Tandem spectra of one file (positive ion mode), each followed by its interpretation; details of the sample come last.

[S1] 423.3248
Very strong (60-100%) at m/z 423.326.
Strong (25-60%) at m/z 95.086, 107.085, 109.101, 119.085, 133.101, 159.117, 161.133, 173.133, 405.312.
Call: The ion is C29H43O2+. It comes off at 292 s.
Fragment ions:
423.326: precursor
173.133: C13H17+
161.133: C12H17+
159.117: C12H15+
133.101: C10H13+
119.085: C9H11+
109.101: C8H13+
107.085: C8H11+
95.086: C7H11+

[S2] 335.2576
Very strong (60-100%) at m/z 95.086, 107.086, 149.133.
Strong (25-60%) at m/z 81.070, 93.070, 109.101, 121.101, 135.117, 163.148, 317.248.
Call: The ion is C21H35O3+. It comes off at 292 s.
Fragment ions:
317.248: C21H33O2+ (H2O lost)
163.148: C12H19+ (C9H16O3 lost)
149.133: C11H17+ (C10H18O3 lost)
135.117: C10H15+
121.101: C9H13+
109.101: C8H13+
107.086: C8H11+
95.086: C7H11+
93.070: C7H9+
81.070: C6H9+

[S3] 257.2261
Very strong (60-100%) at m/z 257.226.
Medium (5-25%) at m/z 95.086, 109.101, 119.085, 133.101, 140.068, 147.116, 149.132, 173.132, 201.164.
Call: The ion is C19H29+. It comes off at 293 s.
Fragment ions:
257.226: precursor
201.164: C15H21+ (C4H8 lost)
173.132: C13H17+ (C6H12 lost)
149.132: C11H17+ (C8H12 lost)
147.116: C11H15+ (C8H14 lost)
133.101: C10H13+ (C9H16 lost)
119.085: C9H11+ (C10H18 lost)
109.101: C8H13+ (C11H16 lost)
95.086: C7H11+ (C12H18 lost)

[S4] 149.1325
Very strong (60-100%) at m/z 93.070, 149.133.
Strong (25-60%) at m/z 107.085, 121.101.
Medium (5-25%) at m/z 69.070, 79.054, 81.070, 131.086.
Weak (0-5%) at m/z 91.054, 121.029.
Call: The ion is C11H17+. It comes off at 294 s.
Fragment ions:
149.133: precursor
121.101: C9H13+ (C2H4 lost)
107.085: C8H11+ (C3H6 lost)
93.070: C7H9+ (C4H8 lost)
91.054: C7H7+ (C4H10 lost)
81.070: C6H9+ (C5H8 lost)
79.054: C6H7+ (C5H10 lost)
69.070: C5H9+ (C6H8 lost)

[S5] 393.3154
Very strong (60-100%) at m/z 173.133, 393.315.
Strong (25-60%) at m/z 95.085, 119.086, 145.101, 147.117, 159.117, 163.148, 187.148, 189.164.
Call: The ion is C28H41O+. It comes off at 297 s.
Fragment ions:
393.315: precursor
189.164: C14H21+
187.148: C14H19+
173.133: C13H17+
163.148: C12H19+
159.117: C12H15+
147.117: C11H15+
145.101: C11H13+
119.086: C9H11+
95.085: C7H11+

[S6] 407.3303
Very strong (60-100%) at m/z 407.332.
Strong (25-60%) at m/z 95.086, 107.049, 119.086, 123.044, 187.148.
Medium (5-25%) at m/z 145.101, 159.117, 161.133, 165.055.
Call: The ion is C29H43O+. It comes off at 297 s.
Fragment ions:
407.332: precursor
187.148: C14H19+
161.133: C12H17+
159.117: C12H15+
145.101: C11H13+
119.086: C9H11+
107.049: C7H7O+
95.086: C7H11+

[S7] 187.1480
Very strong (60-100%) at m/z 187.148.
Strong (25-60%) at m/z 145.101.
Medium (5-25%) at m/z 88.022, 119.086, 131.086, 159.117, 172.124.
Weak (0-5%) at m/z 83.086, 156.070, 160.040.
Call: The ion is C14H19+. It comes off at 298 s.
Fragment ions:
187.148: precursor
172.124: C13H16+•
159.117: C12H15+ (C2H4 lost)
145.101: C11H13+ (C3H6 lost)
131.086: C10H11+ (C4H8 lost)
119.086: C9H11+ (C5H8 lost)
83.086: C6H11+ (C8H8 lost)

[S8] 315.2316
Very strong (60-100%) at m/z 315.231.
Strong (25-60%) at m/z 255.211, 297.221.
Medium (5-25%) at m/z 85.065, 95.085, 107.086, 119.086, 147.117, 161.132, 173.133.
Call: The ion is C21H31O2+. It comes off at 302 s.
Fragment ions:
315.231: precursor
297.221: C21H29O+ (H2O lost)
255.211: C19H27+ (C2H4O2 lost)
173.133: C13H17+ (C8H14O2 lost)
161.132: C12H17+ (C9H14O2 lost)
147.117: C11H15+ (C10H16O2 lost)
119.086: C9H11+ (C12H20O2 lost)
107.086: C8H11+
95.085: C7H11+
85.065: C5H9O+

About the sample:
Sample origin: Rattus
Mass spectrometer: Q Exactive
Preparation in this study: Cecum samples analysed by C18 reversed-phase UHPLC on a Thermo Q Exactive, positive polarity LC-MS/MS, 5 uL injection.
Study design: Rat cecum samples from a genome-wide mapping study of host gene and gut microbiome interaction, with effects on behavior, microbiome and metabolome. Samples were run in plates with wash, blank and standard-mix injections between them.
Material: cecum
Method: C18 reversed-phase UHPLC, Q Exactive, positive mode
Project: SEED - Rat Cecum
Tags: SEED, CMI, rat, cecum
Repository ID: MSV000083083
